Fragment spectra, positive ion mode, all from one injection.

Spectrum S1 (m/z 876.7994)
265.2522:2
575.5040:18 C37H67O4+
576.5076:11
577.5186:90 C37H69O4+
578.5223:9
579.5306:20
601.5167:4
602.5225:10
603.5340:68 C39H71O4+
605.5474:2
859.7717:6 C55H103O6+ loss of NH3
874.0198:2
876.7990:100 precursor
Which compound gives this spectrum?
[M+NH4]+ of TG 52:2, C55H102O6 (rule-based lipid annotation). Only the total of carbons and double bonds is known. Elutes at 732 s.

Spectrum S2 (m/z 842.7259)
337.2772:1
495.4384:1
519.4469:1
520.4480:1
521.4583:2 C33H61O4+
543.4393:2 C35H59O4+
545.4556:15 C35H61O4+
547.4703:5 C35H63O4+
573.4781:1
575.5055:1 C37H67O4+
597.4885:2 C39H65O4+
599.5013:10 C39H67O4+
601.5156:2
657.5779:2
757.5440:1
807.7023:1
825.6385:1
825.6992:10 C53H93O6+ loss of NH3
840.0681:1
842.7239:100 precursor
Annotation?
triacylglycerol; TG 50:5; C53H92O6; [M+NH4]+. Sum composition; the individual chains are not resolved. Elutes at 731 s.

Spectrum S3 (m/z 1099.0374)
461.4696:1
575.5030:1
577.5184:1
603.5344:23
797.7375:4 C53H97O4+
799.7542:41 C53H99O4+
801.7684:4 C53H101O4+
825.7689:2 C55H101O4+
1082.0115:3 C71H133O6+ loss of NH3
1095.5487:1
1099.0370:100 precursor
What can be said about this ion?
C71H136NO6+; most likely C71H132O6 as [M+NH4]+. No structure assigned. Class: Glycerolipids. (p = 0.99). Elutes at 753 s.

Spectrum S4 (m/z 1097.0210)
263.2366:1
461.4718:1
535.5093:1
575.5024:1
601.5193:25
603.5335:1
797.7390:29 C53H97O4+
799.7544:26 C53H99O4+
823.7553:1 C55H99O4+
1061.9818:1
1079.9952:8 C71H131O6+ loss of NH3
1093.5411:1
1097.0210:100 precursor
Which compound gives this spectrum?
C71H134NO6+; most likely C71H130O6 as [M+NH4]+. No structure assigned. (p = 0.97). Elutes at 736 s.

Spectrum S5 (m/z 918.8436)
59.0637:3
575.5059:5 C37H67O4+
576.5045:8
577.5130:2
599.5032:3
600.5070:5
601.5259:2
602.5167:1
603.5345:10 C39H71O4+
605.5432:5
617.5523:3 C40H73O4+
618.5537:3
619.5626:14
621.5742:4
831.5936:1
858.7115:2
883.7671:1
900.7629:2
901.7972:3
915.8058:1
915.9196:1
918.8381:100
Which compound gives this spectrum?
Level 3: TG 55:2 | C58H108O6 | [M+NH4]+. Elutes at 735 s.

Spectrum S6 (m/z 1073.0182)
577.5191:16
605.5504:8 C39H73O4+
687.6298:1
689.6437:1
745.7084:1
771.7242:8 C51H95O4+
773.7386:24 C51H97O4+
799.7554:18 C53H99O4+
878.7318:1
1055.9983:2 C69H131O6+ loss of NH3
1069.6158:1
1073.0226:100 precursor
Identity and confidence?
Tentative composition C69H134NO6+. Elutes at 747 s.

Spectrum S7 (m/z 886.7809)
263.2371:1 C18H31O+
575.5020:1 C37H67O4+
579.5304:1
587.5013:7 C38H67O4+
589.5179:22 C38H69O4+
591.5309:1
599.5037:11 C39H67O4+
600.5084:1
601.5182:9 C39H69O4+
603.5260:1
604.5363:1
613.5152:1
801.7071:1
868.7856:1
869.7594:6 C56H101O6+ loss of NH3
879.7416:7
886.7873:100 precursor
What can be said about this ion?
Level 3: TG 53:4 | C56H100O6 | [M+NH4]+. Elutes at 737 s.

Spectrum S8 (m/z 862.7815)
263.2390:1
547.4682:1
549.4891:1 C35H65O4+
561.4846:5
562.4905:2
563.5036:24 C36H67O4+
564.5067:3
565.5200:17 C36H69O4+
575.5050:14 C37H67O4+
577.5202:5 C37H69O4+
579.5231:1
589.5197:18 C38H69O4+
590.5264:1
591.5316:2
602.5261:3 C39H70O4+•
603.5334:15 C39H71O4+
605.5328:1
617.5538:1
827.7553:1
845.7470:1
845.7945:1
862.7840:100 precursor
What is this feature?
Level 3: TG 51:2 | C54H100O6 | [M+NH4]+. Sum composition; the individual chains are not resolved. Elutes at 739 s.

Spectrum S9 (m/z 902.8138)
263.2372:1
265.2526:2
339.2896:1
575.5029:1
600.5089:1
601.5193:24 C39H69O4+
601.6285:1
602.5233:13
603.5348:80 C39H71O4+
604.5381:9
605.5482:25 C39H73O4+
629.5501:2
867.7778:1
885.7887:9 C57H105O6+ loss of NH3
899.9490:2
902.8127:100 precursor
What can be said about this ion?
Lipid: TG 54:3 (C57H104O6, [M+NH4]+). Elutes at 738 s.

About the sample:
Organism listed for the study: Homo sapiens/Rattus norvegicus
Method: QTOF positive mode
Title: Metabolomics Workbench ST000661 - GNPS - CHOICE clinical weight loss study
